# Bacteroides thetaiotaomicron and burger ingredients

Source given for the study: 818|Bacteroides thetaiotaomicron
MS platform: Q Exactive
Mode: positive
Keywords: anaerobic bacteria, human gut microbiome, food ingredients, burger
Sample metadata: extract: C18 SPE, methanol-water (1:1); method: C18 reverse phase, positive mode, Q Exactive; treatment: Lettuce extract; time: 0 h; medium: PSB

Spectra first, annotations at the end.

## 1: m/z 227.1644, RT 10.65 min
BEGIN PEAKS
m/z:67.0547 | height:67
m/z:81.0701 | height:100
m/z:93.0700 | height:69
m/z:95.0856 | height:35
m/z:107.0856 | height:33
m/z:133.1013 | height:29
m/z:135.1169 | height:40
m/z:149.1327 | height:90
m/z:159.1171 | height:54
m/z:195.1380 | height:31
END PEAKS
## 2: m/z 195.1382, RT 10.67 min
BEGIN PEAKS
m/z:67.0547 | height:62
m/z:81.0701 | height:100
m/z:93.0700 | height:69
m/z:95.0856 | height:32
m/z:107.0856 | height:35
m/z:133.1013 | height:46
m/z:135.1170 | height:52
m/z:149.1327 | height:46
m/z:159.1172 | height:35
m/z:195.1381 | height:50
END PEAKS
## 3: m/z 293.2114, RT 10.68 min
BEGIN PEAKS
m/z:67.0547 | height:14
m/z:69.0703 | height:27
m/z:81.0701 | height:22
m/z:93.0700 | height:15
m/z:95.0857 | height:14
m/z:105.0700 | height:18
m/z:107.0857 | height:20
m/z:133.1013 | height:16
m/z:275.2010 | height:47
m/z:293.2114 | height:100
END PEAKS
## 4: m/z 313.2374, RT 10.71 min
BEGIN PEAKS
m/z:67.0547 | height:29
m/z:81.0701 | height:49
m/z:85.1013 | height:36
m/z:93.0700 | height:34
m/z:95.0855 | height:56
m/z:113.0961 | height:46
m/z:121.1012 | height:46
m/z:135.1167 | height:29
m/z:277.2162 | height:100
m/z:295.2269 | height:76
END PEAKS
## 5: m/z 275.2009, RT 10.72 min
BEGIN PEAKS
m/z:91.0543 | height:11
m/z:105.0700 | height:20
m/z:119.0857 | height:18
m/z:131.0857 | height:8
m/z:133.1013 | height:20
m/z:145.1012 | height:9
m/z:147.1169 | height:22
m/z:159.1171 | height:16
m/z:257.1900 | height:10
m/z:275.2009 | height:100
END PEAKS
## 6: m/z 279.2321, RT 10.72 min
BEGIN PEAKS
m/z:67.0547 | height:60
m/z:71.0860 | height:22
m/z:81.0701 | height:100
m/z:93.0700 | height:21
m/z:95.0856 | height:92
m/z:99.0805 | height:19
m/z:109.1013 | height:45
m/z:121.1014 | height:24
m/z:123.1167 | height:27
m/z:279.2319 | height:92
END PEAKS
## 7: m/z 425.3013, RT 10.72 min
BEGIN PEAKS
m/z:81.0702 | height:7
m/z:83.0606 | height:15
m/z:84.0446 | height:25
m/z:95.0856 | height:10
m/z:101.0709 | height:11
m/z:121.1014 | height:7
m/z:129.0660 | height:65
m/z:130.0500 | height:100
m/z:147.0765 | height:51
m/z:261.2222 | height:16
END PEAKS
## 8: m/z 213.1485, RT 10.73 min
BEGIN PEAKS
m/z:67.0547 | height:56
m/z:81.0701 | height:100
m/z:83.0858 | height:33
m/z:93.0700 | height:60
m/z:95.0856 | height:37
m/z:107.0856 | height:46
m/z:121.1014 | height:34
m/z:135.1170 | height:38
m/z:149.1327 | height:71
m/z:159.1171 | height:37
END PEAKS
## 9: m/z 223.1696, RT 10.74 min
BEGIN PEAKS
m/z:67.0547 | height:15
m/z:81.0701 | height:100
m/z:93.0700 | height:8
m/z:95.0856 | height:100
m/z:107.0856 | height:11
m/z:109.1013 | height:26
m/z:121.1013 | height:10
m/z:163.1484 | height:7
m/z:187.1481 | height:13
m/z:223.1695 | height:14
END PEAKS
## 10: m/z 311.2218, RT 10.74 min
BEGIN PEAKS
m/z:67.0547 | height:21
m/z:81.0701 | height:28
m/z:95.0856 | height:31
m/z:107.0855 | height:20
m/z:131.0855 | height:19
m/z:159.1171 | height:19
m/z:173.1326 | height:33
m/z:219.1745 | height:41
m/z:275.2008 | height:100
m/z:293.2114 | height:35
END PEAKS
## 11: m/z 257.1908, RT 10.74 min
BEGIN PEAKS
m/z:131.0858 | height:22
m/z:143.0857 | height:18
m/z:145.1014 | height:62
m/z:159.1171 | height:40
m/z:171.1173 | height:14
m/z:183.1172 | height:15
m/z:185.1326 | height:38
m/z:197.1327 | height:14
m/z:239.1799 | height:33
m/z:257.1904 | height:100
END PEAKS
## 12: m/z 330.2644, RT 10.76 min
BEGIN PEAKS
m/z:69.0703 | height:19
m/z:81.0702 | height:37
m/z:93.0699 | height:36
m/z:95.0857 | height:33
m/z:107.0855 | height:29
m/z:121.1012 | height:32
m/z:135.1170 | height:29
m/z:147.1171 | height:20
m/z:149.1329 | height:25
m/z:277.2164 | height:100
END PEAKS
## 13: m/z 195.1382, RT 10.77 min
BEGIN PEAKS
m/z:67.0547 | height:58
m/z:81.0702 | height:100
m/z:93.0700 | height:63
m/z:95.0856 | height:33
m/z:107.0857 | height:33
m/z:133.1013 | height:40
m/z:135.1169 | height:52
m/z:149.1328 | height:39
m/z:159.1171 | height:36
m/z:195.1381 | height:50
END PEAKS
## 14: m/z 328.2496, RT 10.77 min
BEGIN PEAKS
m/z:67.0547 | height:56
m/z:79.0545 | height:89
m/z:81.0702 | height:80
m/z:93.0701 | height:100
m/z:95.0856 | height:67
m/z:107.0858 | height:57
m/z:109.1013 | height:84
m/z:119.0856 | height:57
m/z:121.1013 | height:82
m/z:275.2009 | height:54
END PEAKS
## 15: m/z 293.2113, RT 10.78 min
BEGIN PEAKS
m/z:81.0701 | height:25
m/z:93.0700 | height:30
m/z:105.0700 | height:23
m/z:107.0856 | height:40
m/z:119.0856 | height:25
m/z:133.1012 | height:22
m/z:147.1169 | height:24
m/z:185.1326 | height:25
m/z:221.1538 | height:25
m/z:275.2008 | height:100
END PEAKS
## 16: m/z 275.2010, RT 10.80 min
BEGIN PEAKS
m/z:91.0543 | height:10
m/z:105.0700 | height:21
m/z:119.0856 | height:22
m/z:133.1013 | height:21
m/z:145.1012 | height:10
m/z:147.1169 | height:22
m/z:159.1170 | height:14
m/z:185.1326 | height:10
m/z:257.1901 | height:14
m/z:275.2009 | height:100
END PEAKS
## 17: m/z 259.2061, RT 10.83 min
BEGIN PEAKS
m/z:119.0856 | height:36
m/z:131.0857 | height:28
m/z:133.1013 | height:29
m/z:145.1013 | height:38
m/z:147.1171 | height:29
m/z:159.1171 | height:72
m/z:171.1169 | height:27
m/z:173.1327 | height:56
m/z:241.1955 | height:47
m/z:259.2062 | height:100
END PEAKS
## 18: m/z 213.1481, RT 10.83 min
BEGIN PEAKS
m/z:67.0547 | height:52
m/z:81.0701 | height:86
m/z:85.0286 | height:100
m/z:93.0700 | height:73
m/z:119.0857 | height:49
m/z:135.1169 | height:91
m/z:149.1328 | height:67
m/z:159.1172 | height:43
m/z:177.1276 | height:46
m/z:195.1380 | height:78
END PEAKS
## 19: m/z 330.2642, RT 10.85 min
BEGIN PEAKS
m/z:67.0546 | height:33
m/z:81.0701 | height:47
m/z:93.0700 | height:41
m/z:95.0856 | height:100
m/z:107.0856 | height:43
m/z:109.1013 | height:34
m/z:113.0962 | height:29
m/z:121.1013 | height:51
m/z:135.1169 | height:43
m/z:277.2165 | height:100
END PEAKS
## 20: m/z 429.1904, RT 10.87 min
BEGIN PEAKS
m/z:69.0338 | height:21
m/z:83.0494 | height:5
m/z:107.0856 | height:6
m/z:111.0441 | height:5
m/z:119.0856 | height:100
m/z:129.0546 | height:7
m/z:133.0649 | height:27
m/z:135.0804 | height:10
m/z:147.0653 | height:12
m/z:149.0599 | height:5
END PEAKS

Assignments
1 (227.1644): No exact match. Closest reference: 1,4-dioxacyclohexadecane-5,16-dione, O=C1CCCCCCCCCCC(=O)OCCO1 ([M+H]+ 257.1747), shifted by -30.0106 (-CH2O). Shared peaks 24, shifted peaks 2. That gives C13H22O3 ([M+H]+). The scaffold is a hypothesis.
Annotated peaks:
195.1380 = C12H19O2+ loss of CH4O
159.1171 = C12H15+ loss of CH8O3
149.1327 = C11H17+ loss of C2H6O3
135.1169 = C10H15+ loss of C3H8O3
133.1013 = C10H13+ loss of C3H10O3
107.0856 = C8H11+ loss of C5H12O3
95.0856 = C7H11+ loss of C6H12O3
93.0700 = C7H9+ loss of C6H14O3
81.0701 = C6H9+ loss of C7H14O3
67.0547 = C5H7+ loss of C8H16O3
2 (195.1382): Composition C12H19O2+; not identified further.
Annotated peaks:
195.1381 = precursor
159.1172 = C12H15+ loss of 2 H2O
149.1327 = C11H17+ loss of CH2O2
135.1170 = C10H15+ loss of C2H4O2
133.1013 = C10H13+ loss of C2H6O2
107.0856 = C8H11+ loss of C4H8O2
95.0856 = C7H11+ loss of C5H8O2
93.0700 = C7H9+ loss of C5H10O2
81.0701 = C6H9+ loss of C6H10O2
67.0547 = C5H7+ loss of C7H12O2
3 (293.2114): Composition C18H29O3+; not identified further.
Annotated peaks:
293.2114 = precursor
275.2010 = C18H27O2+ loss of H2O
133.1013 = C10H13+ loss of C8H16O3
107.0857 = C8H11+ loss of C10H18O3
105.0700 = C8H9+ loss of C10H20O3
95.0857 = C7H11+ loss of C11H18O3
93.0700 = C7H9+
81.0701 = C6H9+
69.0703 = C5H9+
67.0547 = C5H7+
4 (313.2374): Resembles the [M+H-H2O]+ spectrum of FA 18:2;O3 (m/z 311.2217); the precursor differs by +H2. 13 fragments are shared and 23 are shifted. That gives C18H33O4+. Most simply two more hydrogens (a reduced form), position undetermined. The scaffold is a hypothesis.
Annotated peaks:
295.2269 = C18H31O3+ loss of H2O
277.2162 = C18H29O2+ loss of 2 H2O
135.1167 = C10H15+ loss of C8H18O4
121.1012 = C9H13+ loss of C9H20O4
113.0961 = C7H13O+
95.0855 = C7H11+
93.0700 = C7H9+
85.1013 = C6H13+
81.0701 = C6H9+
67.0547 = C5H7+
5 (275.2009): Composition C18H27O2+; not identified further. May be an in-source fragment.
Annotated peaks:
275.2009 = precursor
257.1900 = C18H25O+ loss of H2O
159.1171 = C12H15+ loss of C6H12O2
147.1169 = C11H15+ loss of C7H12O2
145.1012 = C11H13+ loss of C7H14O2
133.1013 = C10H13+ loss of C8H14O2
131.0857 = C10H11+ loss of C8H16O2
119.0857 = C9H11+ loss of C9H16O2
105.0700 = C8H9+ loss of C10H18O2
91.0543 = C7H7+ loss of C11H20O2
6 (279.2321): Composition C18H31O2+; not identified further. Likely class: Fatty Acyls.
Annotated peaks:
279.2319 = precursor
123.1167 = C9H15+ loss of C9H16O2
121.1014 = C9H13+ loss of C9H18O2
109.1013 = C8H13+ loss of C10H18O2
99.0805 = C6H11O+ loss of C12H20O
95.0856 = C7H11+ loss of C11H20O2
93.0700 = C7H9+ loss of C11H22O2
81.0701 = C6H9+ loss of C12H22O2
71.0860 = C5H11+
67.0547 = C5H7+
7 (425.3013): C23H41N2O5+; most likely C23H40N2O5 as [M+H]+. No structure assigned.
Annotated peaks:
261.2222 = C18H29O+ loss of C5H12N2O4
147.0765 = C5H11N2O3+
130.0500 = C5H8NO3+
129.0660 = C5H9N2O2+
121.1014 = C9H13+
101.0709 = C4H9N2O+
95.0856 = C7H11+
84.0446 = C4H6NO+
83.0606 = C4H7N2+
81.0702 = C6H9+
8 (213.1485): Composition C12H21O3+; not identified further.
Annotated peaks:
159.1171 = C12H15+ loss of 3 H2O
149.1327 = C11H17+ loss of CH2O2 + H2O
135.1170 = C10H15+ loss of C2H6O3
121.1014 = C9H13+ loss of C3H8O3
107.0856 = C8H11+ loss of C4H10O3
95.0856 = C7H11+ loss of C5H10O3
93.0700 = C7H9+ loss of C5H12O3
83.0858 = C6H11+ loss of C6H10O3
81.0701 = C6H9+ loss of C6H12O3
67.0547 = C5H7+ loss of C7H14O3
9 (223.1696): Composition C14H23O2+; not identified further.
Annotated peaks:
223.1695 = precursor
187.1481 = C14H19+ loss of 2 H2O
163.1484 = C12H19+ loss of C2H4O2
121.1013 = C9H13+ loss of C5H10O2
109.1013 = C8H13+ loss of C6H10O2
107.0856 = C8H11+ loss of C6H12O2
95.0856 = C7H11+ loss of C7H12O2
93.0700 = C7H9+ loss of C7H14O2
81.0701 = C6H9+ loss of C8H14O2
67.0547 = C5H7+ loss of C9H16O2
10 (311.2218): Composition C18H31O4+; not identified further. Likely class: Fatty Acyls.
Annotated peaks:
293.2114 = C18H29O3+ loss of H2O
275.2008 = C18H27O2+ loss of 2 H2O
219.1745 = C15H23O+ loss of C3H8O3
159.1171 = C12H15+ loss of C6H16O4
131.0855 = C10H11+ loss of C8H20O4
107.0855 = C8H11+
95.0856 = C7H11+
81.0701 = C6H9+
67.0547 = C5H7+
11 (257.1908): Composition C18H25O+; not identified further.
Annotated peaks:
257.1904 = precursor
239.1799 = C18H23+ loss of H2O
197.1327 = C15H17+ loss of C3H8O
185.1326 = C14H17+ loss of C4H8O
183.1172 = C14H15+ loss of C4H10O
171.1173 = C13H15+ loss of C5H10O
159.1171 = C12H15+ loss of C6H10O
145.1014 = C11H13+ loss of C7H12O
143.0857 = C11H11+ loss of C7H14O
131.0858 = C10H11+ loss of C8H14O
12 (330.2644): Composition C18H36NO4+; not identified further. Likely class: Fatty Acyls.
Annotated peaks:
277.2164 = C18H29O2+ loss of 2 H2O + NH3
149.1329 = C11H17+ loss of C7H19NO4
147.1171 = C11H15+ loss of C7H21NO4
135.1170 = C10H15+ loss of C8H21NO4
121.1012 = C9H13+
107.0855 = C8H11+
95.0857 = C7H11+
93.0699 = C7H9+
81.0702 = C6H9+
69.0703 = C5H9+
13 (195.1382): Composition C12H19O2+; not identified further.
Annotated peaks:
195.1381 = precursor
159.1171 = C12H15+ loss of 2 H2O
149.1328 = C11H17+ loss of CH2O2
135.1169 = C10H15+ loss of C2H4O2
133.1013 = C10H13+ loss of C2H6O2
107.0857 = C8H11+ loss of C4H8O2
95.0856 = C7H11+ loss of C5H8O2
93.0700 = C7H9+ loss of C5H10O2
81.0702 = C6H9+ loss of C6H10O2
67.0547 = C5H7+ loss of C7H12O2
14 (328.2496): C18H34NO4+; most likely C18H30O4 as [M+NH4]+. No structure assigned.
Annotated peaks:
275.2009 = C18H27O2+ loss of 2 H2O + NH3
121.1013 = C9H13+
119.0856 = C9H11+
109.1013 = C8H13+
107.0858 = C8H11+
95.0856 = C7H11+
93.0701 = C7H9+
81.0702 = C6H9+
79.0545 = C6H7+
67.0547 = C5H7+
15 (293.2113): Composition C18H29O3+; not identified further.
Annotated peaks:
275.2008 = C18H27O2+ loss of H2O
221.1538 = C14H21O2+ loss of C4H8O
147.1169 = C11H15+ loss of C7H14O3
133.1012 = C10H13+ loss of C8H16O3
119.0856 = C9H11+ loss of C9H18O3
107.0856 = C8H11+ loss of C10H18O3
105.0700 = C8H9+ loss of C10H20O3
93.0700 = C7H9+
81.0701 = C6H9+
16 (275.2010): Composition C18H27O2+; not identified further. May be an in-source fragment.
Annotated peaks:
275.2009 = precursor
257.1901 = C18H25O+ loss of H2O
185.1326 = C14H17+ loss of C4H10O2
159.1170 = C12H15+ loss of C6H12O2
147.1169 = C11H15+ loss of C7H12O2
145.1012 = C11H13+ loss of C7H14O2
133.1013 = C10H13+ loss of C8H14O2
119.0856 = C9H11+ loss of C9H16O2
105.0700 = C8H9+ loss of C10H18O2
91.0543 = C7H7+ loss of C11H20O2
17 (259.2061): Composition C18H27O+; not identified further.
Annotated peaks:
259.2062 = precursor
241.1955 = C18H25+ loss of H2O
173.1327 = C13H17+ loss of C5H10O
171.1169 = C13H15+ loss of C5H12O
159.1171 = C12H15+ loss of C6H12O
147.1171 = C11H15+ loss of C7H12O
145.1013 = C11H13+ loss of C7H14O
133.1013 = C10H13+ loss of C8H14O
131.0857 = C10H11+ loss of C8H16O
119.0856 = C9H11+ loss of C9H16O
18 (213.1481): Composition C12H21O3+; not identified further.
Annotated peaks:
195.1380 = C12H19O2+ loss of H2O
177.1276 = C12H17O+ loss of 2 H2O
159.1172 = C12H15+ loss of 3 H2O
149.1328 = C11H17+ loss of CH2O2 + H2O
135.1169 = C10H15+ loss of C2H6O3
119.0857 = C9H11+ loss of C3H10O3
93.0700 = C7H9+ loss of C5H12O3
85.0286 = C4H5O2+ loss of C8H16O
81.0701 = C6H9+ loss of C6H12O3
67.0547 = C5H7+ loss of C7H14O3
19 (330.2642): C18H36NO4+; most likely C18H32O4 as [M+NH4]+. No structure assigned.
Annotated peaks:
277.2165 = C18H29O2+ loss of 2 H2O + NH3
135.1169 = C10H15+ loss of C8H21NO4
121.1013 = C9H13+
113.0962 = C7H13O+
109.1013 = C8H13+
107.0856 = C8H11+
95.0856 = C7H11+
93.0700 = C7H9+
81.0701 = C6H9+
67.0546 = C5H7+
20 (429.1904): Composition C24H29O7+; not identified further.
Annotated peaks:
149.0599 = C9H9O2+
147.0653 = C6H11O4+
135.0804 = C9H11O+
133.0649 = C9H9O+
129.0546 = C6H9O3+
119.0856 = C9H11+
111.0441 = C6H7O2+
107.0856 = C8H11+
83.0494 = C5H7O+
69.0338 = C4H5O+
